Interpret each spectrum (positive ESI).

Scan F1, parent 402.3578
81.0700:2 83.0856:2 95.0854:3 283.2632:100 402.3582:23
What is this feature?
Ion formula C23H48NO4+; adduct and structure open. Retention time: 10.3 min.
Annotated peaks: 283.2632 = C18H35O2+; 402.3582 = C23H48NO4+ (precursor)

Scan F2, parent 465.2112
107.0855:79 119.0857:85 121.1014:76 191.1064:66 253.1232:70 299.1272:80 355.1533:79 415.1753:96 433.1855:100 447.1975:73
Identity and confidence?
Ion formula probably C24H33O9+. Retention time: 8.4 min.
Ranked candidates for C24H32O9 [M+H]+: Renillafoulin A, CC(=O)OC1CCC(C)=CC2OC(=O)C(C)C2(O)C(OC(C)=O)C2C(C)(O)C(=O)C=CC12C (0.13); none of these (0.87)
Annotated peaks: 107.0855 = C8H11+; 119.0857 = C9H11+; 121.1014 = C9H13+; 191.1064 = C12H15O2+; 253.1232 = C17H17O2+; 299.1272 = C18H19O4+; 355.1533 = C21H23O5+; 415.1753 = C23H27O7+ loss of CH6O2; 433.1855 = C23H29O8+ loss of CH4O

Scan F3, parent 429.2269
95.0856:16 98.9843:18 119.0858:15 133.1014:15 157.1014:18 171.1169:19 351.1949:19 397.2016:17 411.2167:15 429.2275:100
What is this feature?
Ion formula C25H33O6+; adduct and structure open. Retention time: 9.9 min.
Ranked candidates: COC(=O)C1CC2=CC(=O)CCC2(C)CC12C1OC1CC1(C)C2CCC12CCC(=O)O2 as [M+H]+ (0.15); andilesin A, CC1(C)OC(=O)C=CC2(C)C1CCC13CC4(C)C(=O)C(C)(CC21)C31COC(=O)C1C4O as [M+H]+ (0.13); C=C1C2CCC3(C)C(C(C)=O)OC(=O)CC13OC1CC(=O)C(C)(C)C(CC(=O)OC)C12C as [M+H-H2O]+ (0.11); Insuetolide A, CC12CC3C(=O)OCC34OC3(CCC5C(C)(C)OC(=O)C=CC5(C)C3CC4(C)C1=O)C2 as [M+H]+ (0.08); none of these (0.53)
Annotated peaks: 95.0856 = C7H11+; 119.0858 = C9H11+; 133.1014 = C10H13+; 157.1014 = C12H13+; 171.1169 = C13H15+; 351.1949 = C23H27O3+ loss of C2H6O3; 397.2016 = C24H29O5+ loss of CH4O; 411.2167 = C25H31O5+ loss of H2O; 429.2275 = C25H33O6+ (precursor)

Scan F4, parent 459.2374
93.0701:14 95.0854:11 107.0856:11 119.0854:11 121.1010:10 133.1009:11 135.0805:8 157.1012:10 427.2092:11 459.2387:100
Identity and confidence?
Ion formula C26H35O7+; adduct and structure open. Retention time: 10.2 min.
Ranked candidates for C26H34O7 [M+H]+: COC(=O)C12CC(C)(O)C(=O)C(C)(CC3C(C)=C4CC(=O)OC(C)(C)C4=CCC31C)C21CO1 (0.08); Berkeleyone B, C=C1C2(C)CC3C4(C)CCC(=O)OC(C)(C)C4=CCC3(C)C1(C(=O)OC)C(=O)C(C)(O)C2=O (0.07); Asperterpene M, C=C1CC2C3(C)CCC(=O)C(C)(C)C3C(=O)CC2(C)C2(C(=O)OC)C(=O)C(C)OC(=O)C12C (0.04); none of these (0.81)
Annotated peaks: 93.0701 = C7H9+; 95.0854 = C7H11+; 107.0856 = C8H11+; 119.0854 = C9H11+; 121.1010 = C9H13+; 133.1009 = C10H13+; 135.0805 = C9H11O+; 157.1012 = C12H13+; 459.2387 = C26H35O7+ (precursor)

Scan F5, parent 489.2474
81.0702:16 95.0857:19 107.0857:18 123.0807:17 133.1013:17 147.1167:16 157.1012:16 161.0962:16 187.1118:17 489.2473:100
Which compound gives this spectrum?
Ion formula C27H37O8+; adduct and structure open. Retention time: 9.8 min.
Annotated peaks: 81.0702 = C6H9+; 95.0857 = C7H11+; 107.0857 = C8H11+; 123.0807 = C8H11O+; 133.1013 = C10H13+; 147.1167 = C11H15+; 157.1012 = C12H13+; 161.0962 = C11H13O+; 187.1118 = C13H15O+; 489.2473 = C27H37O8+ (precursor)

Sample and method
Source given for the study: environmental samples
Instrument: Q Exactive
Method: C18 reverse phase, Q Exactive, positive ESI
Extract: solid phase extraction (PPL), methanol
Material: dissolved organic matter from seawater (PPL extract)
Title: Lab ETNP 2017 and 2018
Repository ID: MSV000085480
